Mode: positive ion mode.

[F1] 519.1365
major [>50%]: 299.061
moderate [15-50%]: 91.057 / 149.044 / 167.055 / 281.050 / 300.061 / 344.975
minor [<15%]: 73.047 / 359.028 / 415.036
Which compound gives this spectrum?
Unknown. Retention time: 0.5 min.

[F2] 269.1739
major [>50%]: 73.028 [C3H5O2+ loss of C12H20O2]
moderate [15-50%]: 57.070 [C4H9+] / 89.059 / 95.085 [C7H11+ loss of C8H14O4] / 99.080 [C6H11O+ loss of C9H14O3] / 125.096 [C8H13O+ loss of C7H12O3] / 127.075 [C7H11O2+ loss of C8H14O2] / 215.143 [C15H19O+ loss of 3 H2O] / 233.153 [C15H21O2+ loss of 2 H2O] / 251.164 [C15H23O3+ loss of H2O]
What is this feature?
Ion formula C15H25O4+; adduct and structure open. Retention time: 0.5 min.

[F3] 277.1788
major [>50%]: 277.179 [C17H25O3+ (precursor)]
moderate [15-50%]: 221.117 [C13H17O3+ loss of C4H8] / 235.169 [C15H23O2+ loss of C2H2O]
minor [<15%]: 57.070 [C4H9+] / 59.049 [C3H7O+] / 60.044 / 73.028 [C3H5O2+] / 87.044 [C4H7O2+ loss of C13H18O] / 159.116 [C12H15+ loss of C5H10O3] / 183.116 [C14H15+ loss of C3H10O3]
Best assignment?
Ion formula C17H25O3+; adduct and structure open. Retention time: 0.5 min.

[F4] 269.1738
major [>50%]: 73.028 [C3H5O2+ loss of C12H20O2]
moderate [15-50%]: 57.070 [C4H9+] / 71.049 [C4H7O+ loss of C11H18O3] / 89.059 / 95.085 [C7H11+ loss of C8H14O4] / 99.080 [C6H11O+ loss of C9H14O3] / 125.096 [C8H13O+ loss of C7H12O3] / 127.075 [C7H11O2+ loss of C8H14O2] / 233.153 [C15H21O2+ loss of 2 H2O] / 251.163 [C15H23O3+ loss of H2O]
Identity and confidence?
Ion formula C15H25O4+; adduct and structure open. Retention time: 0.5 min.

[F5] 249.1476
major [>50%]: 59.049 [C3H7O+ loss of C12H14O2] / 115.075 [C6H11O2+ loss of C9H10O] / 161.096 [C11H13O+ loss of C4H8O2] / 193.122 [C12H17O2+ loss of C3H4O] / 249.148 [C15H21O3+ (precursor)]
moderate [15-50%]: 57.070 [C4H9+ loss of C11H12O3] / 73.028 [C3H5O2+ loss of C12H16O] / 101.059 [C5H9O2+ loss of C10H12O] / 189.127 [C13H17O+ loss of C2H4O2] / 231.137 [C15H19O2+ loss of H2O]
What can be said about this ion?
Ion formula C15H21O3+; adduct and structure open. Retention time: 0.5 min.

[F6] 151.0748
major [>50%]: 45.033 [C2H5O+ loss of C7H6O] / 109.064 [C7H9O+ loss of C2H2O]
moderate [15-50%]: 43.018 [C2H3O+ loss of C7H8O] / 89.059 / 107.085 [C8H11+ loss of CO2] / 109.101 / 123.080 [C8H11O+ loss of CO] / 123.116 / 133.101 / 151.075 [C9H11O2+ (precursor)]
Which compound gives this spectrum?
Ion formula C9H11O2+; adduct and structure open. Retention time: 0.5 min.

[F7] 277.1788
major [>50%]: 235.169 [C15H23O2+ loss of C2H2O] / 277.179 [C17H25O3+ (precursor)]
moderate [15-50%]: 57.070 [C4H9+] / 221.117 [C13H17O3+ loss of C4H8]
minor [<15%]: 59.049 [C3H7O+] / 60.044 / 87.044 [C4H7O2+ loss of C13H18O] / 159.116 [C12H15+ loss of C5H10O3] / 183.116 [C14H15+ loss of C3H10O3] / 236.172
What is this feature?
Ion formula C17H25O3+; adduct and structure open. Retention time: 0.5 min.

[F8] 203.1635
major [>50%]: 73.028 [C3H5O2+ loss of C8H18O]
moderate [15-50%]: 57.070 [C4H9+ loss of C7H14O3] / 129.091 [C7H13O2+ loss of C4H10O] / 147.116 / 161.096
minor [<15%]: 87.080 [C5H11O+ loss of C6H12O2] / 91.039 [C3H7O3+ loss of C8H16] / 95.085 [C7H11+ loss of C4H12O3] / 147.101 [C7H15O3+ loss of C4H8] / 158.081
Annotation?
Ion C11H23O3+, likely [M+H]+ of C11H22O3; structure open. Retention time: 0.5 min.

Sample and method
Organism or sample type: Archangium primigenium
Acquired on: Orbitrap Fusion
Sample metadata: method: Orbitrap Fusion
Dataset: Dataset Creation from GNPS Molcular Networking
